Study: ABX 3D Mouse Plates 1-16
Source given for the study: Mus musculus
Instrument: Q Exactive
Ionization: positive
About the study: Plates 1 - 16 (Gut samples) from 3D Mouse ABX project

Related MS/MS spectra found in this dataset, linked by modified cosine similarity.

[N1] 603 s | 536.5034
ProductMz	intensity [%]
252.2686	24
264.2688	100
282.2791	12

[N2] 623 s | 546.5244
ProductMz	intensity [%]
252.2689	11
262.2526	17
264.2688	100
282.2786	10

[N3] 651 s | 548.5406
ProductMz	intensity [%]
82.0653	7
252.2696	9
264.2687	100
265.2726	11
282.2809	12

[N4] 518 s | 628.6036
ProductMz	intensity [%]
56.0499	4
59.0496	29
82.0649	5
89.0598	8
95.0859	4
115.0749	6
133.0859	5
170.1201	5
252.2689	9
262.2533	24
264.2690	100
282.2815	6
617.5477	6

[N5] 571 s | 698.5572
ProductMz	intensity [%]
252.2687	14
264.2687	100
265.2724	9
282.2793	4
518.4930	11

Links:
N5 - N3: 150.0166 (+C4H6O6)
N5 - N1: 162.0538 (+C6H10O5)
N5 - N2: 152.0328 (+C4H8O6)
N4 - N2: 82.0792 (+C6H10)

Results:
N3: Fragment formulas: 264.2687 C18H34N+, 252.2696 C17H34N+, 82.0653 C5H8N+. Fragments are those of a ceramide. Mass fits Cer 18:1;O2/18:0, C36H71NO3, as [M+H-H2O]+.
N5: Assigned ions: 518.4930 C34H64NO2+, 282.2793 C18H36NO+, 264.2687 C18H34N+, 252.2687 C17H34N+. [M+H]+ of HexCer 18:1;O2/16:1, C40H75NO8 (rule-based lipid annotation). Double-bond positions are not determined.
N1: Peaks explained: 282.2791 C18H36NO+, 264.2688 C18H34N+, 252.2686 C17H34N+. [M+H]+ of Cer 18:1;O2/16:1, C34H65NO3 (rule-based lipid annotation).
N2: ceramide; Cer 18:1;O2/18:1; C36H69NO3; [M+H-H2O]+.
N4: Fragments: 264.2690 C18H34N+, 262.2533 C18H32N+, 252.2689 C17H34N+, 115.0749 C6H11O2+, 82.0649 C5H8N+, 59.0496 C3H7O+. Cer 18:1;O2/24:2, C42H79NO3, [M+H-H2O]+; ceramide by its class-specific fragments. Double-bond positions are not determined.
